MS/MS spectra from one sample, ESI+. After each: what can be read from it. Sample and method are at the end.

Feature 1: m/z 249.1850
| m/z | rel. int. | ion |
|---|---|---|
| 137.0597 | 18 | C8H9O2+ |
| 193.1223 | 96 | C12H17O2+ (loss of C4H8) |
| 203.0590 | 5 |  |
| 249.1847 | 100 | C16H25O2+ (precursor) |
Call: Likely formula C16H24O2 ([M+H]+, ion C16H25O2+). tR 355 s.
Structure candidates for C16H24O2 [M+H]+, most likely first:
  3',5'-Bis(tert-butyl)-4'-hydroxyacetophenone, CC(=O)c1cc(C(C)(C)C)c(O)c(C(C)(C)C)c1 0.37
  other 0.63

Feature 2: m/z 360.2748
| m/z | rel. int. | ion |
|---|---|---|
| 107.0855 | 15 | C8H11+ |
| 109.0647 | 47 | C7H9O+ |
| 111.0807 | 18 | C7H11O+ |
| 127.1116 | 25 | C8H15O+ |
| 155.1065 | 31 | C9H15O2+ |
| 175.1117 | 31 | C12H15O+ |
| 193.1582 | 28 | C13H21O+ |
| 211.1691 | 26 | C13H23O2+ |
| 261.1848 | 25 | C17H25O2+ (loss of C2H13NO3) |
| 279.1953 | 100 | C17H27O3+ (loss of C2H11NO2) |
Call: Formula only (level 4): ion C19H38NO5+; adduct uncertain. tR 295 s.

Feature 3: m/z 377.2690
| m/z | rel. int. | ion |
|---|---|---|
| 81.0701 | 68 | C6H9+ |
| 93.0700 | 63 | C7H9+ |
| 99.0440 | 69 | C5H7O2+ |
| 107.0855 | 94 | C8H11+ |
| 119.0855 | 69 | C9H11+ |
| 125.0961 | 100 |  |
| 147.1167 | 75 | C11H15+ |
| 149.0958 | 62 | C10H13O+ |
| 163.1117 | 80 | C11H15O+ |
| 165.1271 | 60 | C11H17O+ |
Call: Level 3: related to the [M+H]+ ion of 5-(1,2,4a,5-tetramethyl-7-oxo-3,4,8,8a-tetrahydro-2H-naphthalen-1-yl)-3-methylpentanoic acid, CC1=CC(=O)CC2C1(C)CCC(C)C2(C)CCC(C)CC(=O)O, with +C3H4O (+56.0262 Da). That gives C23H36O4 ([M+H]+). The formula is firmer than the structure. tR 311 s.

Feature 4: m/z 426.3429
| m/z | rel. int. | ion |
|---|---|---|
| 81.0699 | 10 | C6H9+ |
| 85.1012 | 21 | C6H13+ |
| 89.0597 | 100 | C4H9O2+ |
| 93.0700 | 12 | C7H9+ |
| 107.0859 | 8 | C8H11+ |
| 123.0806 | 11 |  |
| 133.0857 | 35 | C6H13O3+ |
| 177.1113 | 10 | C8H17O4+ |
| 283.1737 | 10 |  |
| 409.3145 | 15 | C21H45O7+ (loss of NH3) |
Call: Likely formula C21H44O7 ([M+NH4]+, ion C21H48NO7+). tR 332 s.
Structure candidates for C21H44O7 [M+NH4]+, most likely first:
  CCCCCCCCCOCCOCCOCCOCCOCCOCCO 0.49
  other 0.51

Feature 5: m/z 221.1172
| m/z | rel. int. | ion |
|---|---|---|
| 119.0855 | 6 | C9H11+ |
| 133.1010 | 6 | C10H13+ (loss of C3H4O3) |
| 135.0803 | 7 |  |
| 149.0597 | 8 | C9H9O2+ (loss of C4H8O) |
| 161.0961 | 7 | C11H13O+ (loss of C2H4O2) |
| 163.1120 | 7 | C11H15O+ (loss of C2H2O2) |
| 175.0279 | 11 |  |
| 177.0910 | 100 | C11H13O2+ (loss of C2H4O) |
| 193.1588 | 10 |  |
| 221.1174 | 11 | C13H17O3+ (precursor) |
Call: Ion formula C13H17O3+; adduct and structure open. tR 186 s.

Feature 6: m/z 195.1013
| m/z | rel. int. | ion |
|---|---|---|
| 105.0698 | 9 | C8H9+ (loss of C3H6O3) |
| 107.0856 | 33 | C8H11+ (loss of C3H4O3) |
| 121.1011 | 9 |  |
| 131.0856 | 25 | C10H11+ (loss of CH2O2 + H2O) |
| 133.1011 | 8 | C10H13+ (loss of CH2O3) |
| 135.0803 | 24 |  |
| 149.0961 | 39 | C10H13O+ (loss of CH2O2) |
| 153.0910 | 7 | C9H13O2+ (loss of C2H2O) |
| 177.0910 | 34 | C11H13O2+ (loss of H2O) |
| 195.1015 | 100 | C11H15O3+ (precursor) |
Call: Level 3: related to the [M+H]+ ion of Terrecyclic Acid, C=C1C(=O)CC2C3CCC(C(=O)O)C12CC3(C)C, with -C4H6 (-54.0470 Da). Formula C11H14O3, [M+H]+. Treat the relationship as a lead only. tR 66 s.

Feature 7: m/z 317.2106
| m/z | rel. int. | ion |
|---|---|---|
| 81.0699 | 24 | C6H9+ |
| 95.0856 | 27 | C7H11+ |
| 107.0855 | 26 | C8H11+ |
| 109.0648 | 27 | C7H9O+ |
| 119.0855 | 28 | C9H11+ |
| 133.1011 | 27 | C10H13+ |
| 145.1016 | 24 | C11H13+ |
| 189.1273 | 39 | C13H17O+ |
| 299.2000 | 30 | C20H27O2+ (loss of H2O) |
| 317.2108 | 100 | C20H29O3+ (precursor) |
Call: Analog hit: Normethandrone | CC1(O)CCC2C3CCC4=CC(=O)CCC4C3CCC21C | [M+H]+ | delta +27.9949 | +CO. Formula C20H28O3, [M+H]+. The scaffold is a hypothesis. tR 289 s.

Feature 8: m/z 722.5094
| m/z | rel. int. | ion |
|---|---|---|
| 86.0965 | 16 | C5H12N+ |
| 87.0441 | 5 | C4H7O2+ |
| 89.0597 | 18 |  |
| 124.9996 | 8 | C2H6O4P+ |
| 133.0857 | 7 |  |
| 184.0733 | 100 | C5H15NO4P+ |
| 247.2057 | 4 | C17H27O+ |
Call: Level 4: C41H73NO7P+. tR 380 s.

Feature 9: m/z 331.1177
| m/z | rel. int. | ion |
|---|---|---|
| 137.0596 | 8 | C8H9O2+ |
| 165.0700 | 7 | C13H9+ |
| 181.0654 | 8 | C13H9O+ |
| 183.0806 | 13 | C13H11O+ |
| 211.0751 | 14 | C14H11O2+ |
| 225.0913 | 7 | C15H13O2+ |
| 228.0781 | 7 | C14H12O3+• |
| 238.0636 | 8 |  |
| 271.0970 | 8 | C16H15O4+ (loss of C2H4O2) |
| 331.1177 | 100 | C18H19O6+ (precursor) |
Call: Likely formula C18H18O6 ([M+H]+, ion C18H19O6+). tR 256 s.

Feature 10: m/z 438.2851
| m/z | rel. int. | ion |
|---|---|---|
| 81.0700 | 6 | C6H9+ |
| 93.0697 | 6 | C7H9+ |
| 95.0854 | 6 | C7H11+ |
| 105.0697 | 4 | C8H9+ |
| 109.1011 | 55 | C8H13+ |
| 127.1116 | 100 | C8H15O+ |
| 149.0232 | 11 | C8H5O3+ |
| 438.2895 | 8 | C24H40NO6+ (precursor) |
Call: Ion formula probably C24H40NO6+. tR 363 s.

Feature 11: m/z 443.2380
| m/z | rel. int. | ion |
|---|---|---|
| 81.0697 | 4 | C6H9+ |
| 105.0334 | 7 | C7H5O+ |
| 107.0851 | 4 | C8H11+ |
| 109.1008 | 5 | C8H13+ |
| 163.0749 | 3 | C10H11O2+ |
| 167.1041 | 14 | C8H16NaO2+ |
| 189.0159 | 8 | C8H6NaO4+ |
| 315.1199 | 14 | C16H20NaO5+ |
| 317.1355 | 17 | C16H22NaO5+ |
| 443.2382 | 100 | C24H36NaO6+ (precursor) |
Call: Likely formula C24H36O6 ([M+Na]+, ion C24H36NaO6+). tR 364 s.

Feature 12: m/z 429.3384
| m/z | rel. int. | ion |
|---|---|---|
| 81.0701 | 44 | C6H9+ |
| 93.0699 | 38 | C7H9+ |
| 95.0855 | 82 | C7H11+ |
| 107.0855 | 68 | C8H11+ |
| 109.1012 | 79 | C8H13+ |
| 119.0855 | 37 | C9H11+ |
| 121.1011 | 49 |  |
| 125.0961 | 100 |  |
| 133.1011 | 37 | C10H13+ |
| 189.1272 | 36 | C13H17O+ |
Call: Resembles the [M+H-2H2O]+ spectrum of Obeticholic acid (CCC1C(O)C2C3CCC(C(C)CCC(=O)O)C3(C)CCC2C2(C)CCC(O)CC12, m/z 385.3101); the precursor differs by +C2H4O. That gives C28H45O3+. The scaffold is a hypothesis. tR 412 s.

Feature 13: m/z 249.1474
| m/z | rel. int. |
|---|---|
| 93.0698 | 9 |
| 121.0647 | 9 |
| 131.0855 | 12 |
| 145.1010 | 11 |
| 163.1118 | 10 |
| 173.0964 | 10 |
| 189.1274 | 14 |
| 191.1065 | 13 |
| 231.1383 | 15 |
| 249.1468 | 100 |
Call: No annotation. tR 204 s.

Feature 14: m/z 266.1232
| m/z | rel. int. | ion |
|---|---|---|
| 86.0601 | 14 | C4H8NO+ |
| 87.0441 | 19 | C4H7O2+ |
| 98.0601 | 26 | C5H8NO+ |
| 104.1070 | 10 |  |
| 116.0706 | 17 | C5H10NO2+ |
| 182.0811 | 18 | C9H12NO3+ (loss of CH8O4) |
| 194.0812 | 9 | C10H12NO3+ (loss of H8O4) |
| 230.1024 | 30 | C10H16NO5+ (loss of 2 H2O) |
| 248.1129 | 100 | C10H18NO6+ (loss of H2O) |
| 266.1241 | 16 | C10H20NO7+ (precursor) |
Call: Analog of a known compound (O=CC(NCC(O)C(O)CO)C(O)C(O)C(O)CO); mass difference -18.0106, -H2O. That gives C10H20NO7+. Treat the relationship as a lead only. tR 22 s.

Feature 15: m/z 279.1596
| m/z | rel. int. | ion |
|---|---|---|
| 81.0700 | 100 | C6H9+ |
| 93.0699 | 57 | C7H9+ |
| 95.0855 | 95 | C7H11+ |
| 107.0855 | 48 | C8H11+ |
| 109.0648 | 38 | C7H9O+ |
| 109.1012 | 43 | C8H13+ |
| 119.0857 | 22 | C9H11+ |
| 121.1011 | 41 |  |
| 133.1010 | 25 | C10H13+ |
| 135.1167 | 38 | C10H15+ |
Call: Likely formula C16H22O4 ([M+H]+, ion C16H23O4+). tR 342 s.

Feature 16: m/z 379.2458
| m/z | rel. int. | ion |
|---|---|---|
| 93.0698 | 8 | C7H9+ |
| 95.0856 | 13 | C7H11+ |
| 97.0648 | 11 | C6H9O+ |
| 107.0854 | 11 | C8H11+ |
| 109.1013 | 10 | C8H13+ |
| 121.1013 | 10 |  |
| 133.1005 | 9 | C10H13+ |
| 147.1165 | 9 | C11H15+ |
| 173.1328 | 8 | C13H17+ |
| 379.2457 | 100 | C20H36NaO5+ (precursor) |
Call: Ion formula C20H36NaO5+; adduct and structure open. This ion alone may not settle the call. tR 362 s.

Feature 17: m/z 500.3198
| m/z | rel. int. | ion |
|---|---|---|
| 125.0961 | 21 |  |
| 151.1114 | 21 | C10H15O+ |
| 153.0909 | 38 | C9H13O2+ |
| 165.0908 | 27 | C10H13O2+ |
| 167.1067 | 36 | C10H15O2+ |
| 183.1015 | 100 | C10H15O3+ |
| 195.1013 | 55 | C11H15O3+ |
| 213.1119 | 24 | C11H17O4+ |
| 277.1795 | 47 | C17H25O3+ |
| 295.1905 | 66 | C17H27O4+ |
Call: Likely formula C26H42O8 ([M+NH4]+, ion C26H46NO8+). tR 307 s.

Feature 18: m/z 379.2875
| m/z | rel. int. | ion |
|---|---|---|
| 93.0700 | 18 | C7H9+ |
| 99.0440 | 29 | C5H7O2+ |
| 107.0857 | 22 | C8H11+ |
| 109.0648 | 17 | C7H9O+ |
| 121.1012 | 17 |  |
| 123.0806 | 17 |  |
| 125.0961 | 100 |  |
| 127.1117 | 24 | C8H15O+ |
| 133.1011 | 19 | C10H13+ |
| 147.1168 | 24 | C11H15+ |
Call: C20H43O4S+ fits the precursor and fragments; [M+H]+ of C20H42O4S. Structure not assigned. tR 231 s.

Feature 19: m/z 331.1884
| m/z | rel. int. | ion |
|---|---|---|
| 81.0700 | 12 | C6H9+ |
| 93.0700 | 8 | C7H9+ |
| 95.0492 | 8 | C6H7O+ |
| 95.0856 | 12 | C7H11+ |
| 107.0856 | 12 | C8H11+ |
| 109.1010 | 10 | C8H13+ |
| 121.1015 | 9 |  |
| 133.1009 | 8 | C10H13+ |
| 159.1171 | 9 | C12H15+ |
| 331.1887 | 100 | C18H28NaO4+ (precursor) |
Call: Ion formula C18H28NaO4+; adduct and structure open. This ion alone may not settle the call. tR 349 s.

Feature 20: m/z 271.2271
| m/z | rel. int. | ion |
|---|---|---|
| 81.0701 | 59 | C6H9+ |
| 83.0858 | 54 | C6H11+ |
| 95.0854 | 100 | C7H11+ |
| 99.0441 | 58 | C5H7O2+ |
| 99.0804 | 79 | C6H11O+ |
| 109.1011 | 63 | C8H13+ |
| 119.0856 | 40 | C9H11+ |
| 133.1011 | 50 | C10H13+ |
| 155.1066 | 77 | C9H15O2+ |
| 217.1948 | 45 | C16H25+ (loss of 3 H2O) |
Call: Ion formula C16H31O3+; adduct and structure open. tR 349 s.

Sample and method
Species named by the depositors: Homo sapiens
Acquired on: Q Exactive
Sample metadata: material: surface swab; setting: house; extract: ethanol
Project: Homechem LCMS data
